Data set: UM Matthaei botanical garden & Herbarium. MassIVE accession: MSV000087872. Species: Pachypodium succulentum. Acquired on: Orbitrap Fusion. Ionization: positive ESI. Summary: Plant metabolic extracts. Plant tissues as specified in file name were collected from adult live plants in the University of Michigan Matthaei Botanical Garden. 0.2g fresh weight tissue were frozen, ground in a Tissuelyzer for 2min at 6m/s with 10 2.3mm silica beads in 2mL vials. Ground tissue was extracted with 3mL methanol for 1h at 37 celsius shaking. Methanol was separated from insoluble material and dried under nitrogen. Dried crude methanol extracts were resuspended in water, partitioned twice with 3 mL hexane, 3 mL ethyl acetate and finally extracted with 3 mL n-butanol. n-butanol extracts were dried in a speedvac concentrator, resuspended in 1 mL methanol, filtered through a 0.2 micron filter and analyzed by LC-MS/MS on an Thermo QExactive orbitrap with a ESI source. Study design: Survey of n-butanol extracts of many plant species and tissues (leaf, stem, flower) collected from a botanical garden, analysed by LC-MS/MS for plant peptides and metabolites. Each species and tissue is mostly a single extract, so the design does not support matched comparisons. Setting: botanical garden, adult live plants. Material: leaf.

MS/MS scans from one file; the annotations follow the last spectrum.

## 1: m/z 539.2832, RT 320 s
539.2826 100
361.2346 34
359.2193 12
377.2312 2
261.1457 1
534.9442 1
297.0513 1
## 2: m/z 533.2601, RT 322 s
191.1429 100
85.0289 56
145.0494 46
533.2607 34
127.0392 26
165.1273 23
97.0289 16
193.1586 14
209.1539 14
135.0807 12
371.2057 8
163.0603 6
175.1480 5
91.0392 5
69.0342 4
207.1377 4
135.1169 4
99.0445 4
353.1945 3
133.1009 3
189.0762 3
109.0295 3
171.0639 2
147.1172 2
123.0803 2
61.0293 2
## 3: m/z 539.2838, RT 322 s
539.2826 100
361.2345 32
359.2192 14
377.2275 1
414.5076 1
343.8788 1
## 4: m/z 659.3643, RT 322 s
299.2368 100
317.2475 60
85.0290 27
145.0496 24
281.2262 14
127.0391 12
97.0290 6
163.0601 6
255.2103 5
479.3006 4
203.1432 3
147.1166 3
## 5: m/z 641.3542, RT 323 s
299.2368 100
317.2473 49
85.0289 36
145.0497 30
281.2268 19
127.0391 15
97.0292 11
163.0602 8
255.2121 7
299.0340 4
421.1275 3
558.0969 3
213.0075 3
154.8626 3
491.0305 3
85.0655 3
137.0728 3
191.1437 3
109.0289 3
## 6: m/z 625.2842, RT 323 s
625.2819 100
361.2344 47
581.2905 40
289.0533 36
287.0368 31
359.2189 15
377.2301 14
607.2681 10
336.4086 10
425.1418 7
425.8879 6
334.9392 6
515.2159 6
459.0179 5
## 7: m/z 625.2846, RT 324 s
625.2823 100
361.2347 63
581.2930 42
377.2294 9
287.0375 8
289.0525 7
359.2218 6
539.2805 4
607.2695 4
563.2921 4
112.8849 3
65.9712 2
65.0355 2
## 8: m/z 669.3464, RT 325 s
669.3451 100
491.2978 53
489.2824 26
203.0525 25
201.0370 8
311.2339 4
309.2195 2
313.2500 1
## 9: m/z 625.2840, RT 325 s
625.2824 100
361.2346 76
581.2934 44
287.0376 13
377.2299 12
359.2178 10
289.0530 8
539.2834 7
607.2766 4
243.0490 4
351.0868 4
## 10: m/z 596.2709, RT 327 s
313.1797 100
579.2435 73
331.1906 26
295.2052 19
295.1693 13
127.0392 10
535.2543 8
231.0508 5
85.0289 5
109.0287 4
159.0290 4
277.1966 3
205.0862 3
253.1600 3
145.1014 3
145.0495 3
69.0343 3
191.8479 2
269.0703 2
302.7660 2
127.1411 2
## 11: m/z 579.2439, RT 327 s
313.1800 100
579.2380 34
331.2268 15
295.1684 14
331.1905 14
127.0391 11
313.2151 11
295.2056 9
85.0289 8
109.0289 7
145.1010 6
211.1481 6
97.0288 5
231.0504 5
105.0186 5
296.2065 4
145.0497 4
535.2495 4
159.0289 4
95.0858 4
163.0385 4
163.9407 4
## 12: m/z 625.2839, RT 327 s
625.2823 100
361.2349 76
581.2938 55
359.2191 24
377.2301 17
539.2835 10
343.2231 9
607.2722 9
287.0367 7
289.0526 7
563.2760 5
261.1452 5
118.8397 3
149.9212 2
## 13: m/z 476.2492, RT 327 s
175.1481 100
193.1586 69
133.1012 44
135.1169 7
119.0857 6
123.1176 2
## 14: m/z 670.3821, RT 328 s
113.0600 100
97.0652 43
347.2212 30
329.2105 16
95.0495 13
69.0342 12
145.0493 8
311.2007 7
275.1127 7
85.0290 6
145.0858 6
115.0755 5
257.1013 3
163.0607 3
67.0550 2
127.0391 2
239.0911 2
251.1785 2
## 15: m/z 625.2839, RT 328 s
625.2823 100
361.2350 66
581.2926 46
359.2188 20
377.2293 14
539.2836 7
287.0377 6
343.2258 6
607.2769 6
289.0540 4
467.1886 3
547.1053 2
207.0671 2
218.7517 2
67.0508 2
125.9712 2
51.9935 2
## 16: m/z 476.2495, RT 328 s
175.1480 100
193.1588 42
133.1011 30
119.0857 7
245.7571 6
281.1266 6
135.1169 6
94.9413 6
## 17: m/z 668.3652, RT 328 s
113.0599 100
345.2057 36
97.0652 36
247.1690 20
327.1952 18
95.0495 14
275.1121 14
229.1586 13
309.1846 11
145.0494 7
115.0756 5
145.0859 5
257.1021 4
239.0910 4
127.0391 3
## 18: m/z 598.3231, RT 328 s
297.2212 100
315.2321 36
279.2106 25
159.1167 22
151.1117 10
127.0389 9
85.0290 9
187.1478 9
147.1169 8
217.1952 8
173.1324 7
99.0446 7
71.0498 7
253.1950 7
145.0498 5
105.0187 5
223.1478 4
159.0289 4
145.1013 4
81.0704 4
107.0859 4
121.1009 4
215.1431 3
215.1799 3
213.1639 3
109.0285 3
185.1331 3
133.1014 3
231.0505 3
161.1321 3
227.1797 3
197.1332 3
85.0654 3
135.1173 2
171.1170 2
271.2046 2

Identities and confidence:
1 (539.2832): Ion formula C26H44NaO10+; adduct and structure open.
Peaks:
539.2826: precursor
377.2312: C20H34NaO5+
361.2346: C20H34NaO4+
359.2193: C20H32NaO4+
2 (533.2601): Ion formula C25H41O12+; adduct and structure open.
Peaks:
533.2607: precursor
371.2057: C19H31O7+
209.1539: C13H21O2+
193.1586: C13H21O+
191.1429: C13H19O+
175.1480: C13H19+
165.1273: C11H17O+
163.0603: C6H11O5+
145.0494: C6H9O4+
135.0807: C9H11O+
127.0392: C6H7O3+
97.0289: C5H5O2+
91.0392: C3H7O3+
85.0289: C4H5O2+
69.0342: C4H5O+
3 (539.2838): Ion formula C26H44NaO10+; adduct and structure open. (p = 0.98).
Peaks:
539.2826: precursor
361.2345: C20H34NaO4+
359.2192: C20H32NaO4+
4 (659.3643): C33H55O13+; most likely C33H54O13 as [M+H]+. No structure assigned.
Peaks:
317.2475: C21H33O2+
299.2368: C21H31O+
281.2262: C21H29+
255.2103: C19H27+
163.0601: C6H11O5+
145.0496: C6H9O4+
127.0391: C6H7O3+
97.0290: C5H5O2+
85.0290: C4H5O2+
5 (641.3542): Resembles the [M+H]+ spectrum of Steviolbioside (C=C1CC23CCC4C(C)(C(=O)O)CCCC4(C)C2CCC1(OC1OC(CO)C(O)C(O)C1OC1OC(CO)C(O)C(O)C1O)C3, m/z 643.3324); the precursor differs by +CH2 -O. Formula C33H52O12, [M+H]+. Treat the relationship as a lead only.
Peaks:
317.2473: C21H33O2+
299.2368: C21H31O+
255.2121: C19H27+
163.0602: C6H11O5+
145.0497: C6H9O4+
127.0391: C6H7O3+
109.0289: C6H5O2+
97.0292: C5H5O2+
85.0289: C4H5O2+
6 (625.2842): C29H46NaO13+; most likely C29H46O13 as [M+Na]+. No structure assigned. (p = 0.94).
Peaks:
625.2819: precursor
425.1418: C18H26NaO10+
377.2301: C20H34NaO5+
361.2344: C20H34NaO4+
359.2189: C20H32NaO4+
289.0533: C9H14NaO9+
287.0368: C9H12NaO9+
7 (625.2846): C29H46NaO13+; most likely C29H46O13 as [M+Na]+. No structure assigned. (p = 0.97).
Peaks:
625.2823: precursor
581.2930: C28H46NaO11+ loss of CO2
539.2805: C26H44NaO10+ loss of C3H2O3
377.2294: C20H34NaO5+
361.2347: C20H34NaO4+
359.2218: C22H31O4+
289.0525: C9H14NaO9+
287.0375: C9H12NaO9+
8 (669.3464): C32H54NaO13+; most likely C32H54O13 as [M+Na]+. No structure assigned. (p = 0.98).
Peaks:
669.3451: precursor
491.2978: C26H44NaO7+
489.2824: C26H42NaO7+
311.2339: C20H32NaO+
309.2195: C20H30NaO+
203.0525: C6H12NaO6+
201.0370: C6H10NaO6+
Ranked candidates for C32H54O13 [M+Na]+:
Lyciumoside VIII, C=CC(C)(CCC=C(C)CCC=C(C)C(O)CC=C(C)COC1OC(CO)C(O)C(O)C1O)OC1OC(CO)C(O)C(O)C1O: 10%
none of these: 90%
9 (625.2840): C29H46NaO13+; most likely C29H46O13 as [M+Na]+. No structure assigned. (p = 0.97).
Peaks:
625.2824: precursor
581.2934: C28H46NaO11+ loss of CO2
539.2834: C26H44NaO10+ loss of C3H2O3
377.2299: C20H34NaO5+
361.2346: C20H34NaO4+
359.2178: C20H32NaO4+
289.0530: C9H14NaO9+
287.0376: C9H12NaO9+
10 (596.2709): C29H42NO12+; most likely C29H38O12 as [M+NH4]+. No structure assigned.
Peaks:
579.2435: C29H39O12+ loss of NH3
535.2543: C28H39O10+ loss of CH3NO2
331.1906: C20H27O4+
313.1797: C20H25O3+
295.2052: C21H27O+
295.1693: C20H23O2+
231.0508: C9H11O7+
127.0392: C6H7O3+
109.0287: C6H5O2+
85.0289: C4H5O2+
11 (579.2439): C29H39O12+; most likely C29H38O12 as [M+H]+. No structure assigned. (p = 0.91).
Peaks:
579.2380: precursor
331.2268: C21H31O3+
331.1905: C20H27O4+
313.2151: C21H29O2+
313.1800: C20H25O3+
295.2056: C21H27O+
295.1684: C20H23O2+
231.0504: C9H11O7+
211.1481: C16H19+
145.1010: C11H13+
145.0497: C6H9O4+
127.0391: C6H7O3+
109.0289: C6H5O2+
105.0186: C3H5O4+
97.0288: C5H5O2+
85.0289: C4H5O2+
12 (625.2839): C29H46NaO13+; most likely C29H46O13 as [M+Na]+. No structure assigned. (p = 0.97).
Peaks:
625.2823: precursor
607.2722: C29H44NaO12+ loss of H2O
581.2938: C28H46NaO11+ loss of CO2
539.2835: C26H44NaO10+ loss of C3H2O3
377.2301: C20H34NaO5+
361.2349: C20H34NaO4+
359.2191: C20H32NaO4+
343.2231: C20H32NaO3+
289.0526: C9H14NaO9+
287.0367: C9H12NaO9+
261.1452: C14H22NaO3+
13 (476.2492): C22H38NO10+; most likely C22H34O10 as [M+NH4]+. No structure assigned. (p = 0.95).
Peaks:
193.1586: C13H21O+
175.1481: C13H19+
135.1169: C10H15+
133.1012: C10H13+
119.0857: C9H11+
Ranked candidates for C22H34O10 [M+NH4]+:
CC1=CC(=O)CC(C)(C)C1CCC(C)OC1OC(COC(=O)CC(=O)O)C(O)C(O)C1O: 26%
none of these: 74%
14 (670.3821): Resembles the [M+NH4]+ spectrum of Boivinide c (COC1CC(OC2CCC3(C=O)C(CCC4C3CCC3(C)C(C5=CC(=O)OC5)CCC43O)C2)OC(C)C1OC1OC(CO)C(O)C(O)C1O, m/z 712.3903); the precursor differs by -C2H2O. Ion C34H56NO12+, neutral C34H52O12. Treat the relationship as a lead only.
Peaks:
347.2212: C21H31O4+
329.2105: C21H29O3+
311.2007: C21H27O2+
275.1127: C12H19O7+
257.1013: C12H17O6+
145.0858: C7H13O3+
113.0600: C6H9O2+
97.0652: C6H9O+
95.0495: C6H7O+
85.0290: C4H5O2+
69.0342: C4H5O+
67.0550: C5H7+
15 (625.2839): C29H46NaO13+; most likely C29H46O13 as [M+Na]+. No structure assigned. (p = 0.97).
Peaks:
625.2823: precursor
581.2926: C28H46NaO11+ loss of CO2
539.2836: C26H44NaO10+ loss of C3H2O3
467.1886: C21H32NaO10+
377.2293: C20H34NaO5+
361.2350: C20H34NaO4+
359.2188: C20H32NaO4+
289.0540: C9H14NaO9+
287.0377: C9H12NaO9+
16 (476.2495): C22H38NO10+; most likely C22H34O10 as [M+NH4]+. No structure assigned. (p = 0.95).
Peaks:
193.1588: C13H21O+
175.1480: C13H19+
135.1169: C10H15+
133.1011: C10H13+
119.0857: C9H11+
Ranked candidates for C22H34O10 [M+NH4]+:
CC1=CC(=O)CC(C)(C)C1CCC(C)OC1OC(COC(=O)CC(=O)O)C(O)C(O)C1O: 26%
none of these: 74%
17 (668.3652): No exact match. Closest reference: Boivinide c, COC1CC(OC2CCC3(C=O)C(CCC4C3CCC3(C)C(C5=CC(=O)OC5)CCC43O)C2)OC(C)C1OC1OC(CO)C(O)C(O)C1O ([M+NH4]+ 712.3903), shifted by -44.0262 (-C2H4O). That gives C34H50O12 ([M+NH4]+). The formula is firmer than the structure.
Peaks:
345.2057: C21H29O4+
327.1952: C21H27O3+
309.1846: C21H25O2+
275.1121: C12H19O7+
145.0859: C7H13O3+
113.0599: C6H9O2+
97.0652: C6H9O+
95.0495: C6H7O+
18 (598.3231): C30H48NO11+; most likely C30H44O11 as [M+NH4]+. No structure assigned.
Peaks:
315.2321: C21H31O2+
297.2212: C21H29O+
279.2106: C21H27+
253.1950: C19H25+
223.1478: C17H19+
217.1952: C16H25+
187.1478: C14H19+
173.1324: C13H17+
159.1167: C12H15+
159.0289: C6H7O5+
151.1117: C10H15O+
147.1169: C11H15+
145.0498: C6H9O4+
127.0389: C6H7O3+
105.0187: C3H5O4+
99.0446: C5H7O2+
85.0290: C4H5O2+
71.0498: C4H7O+
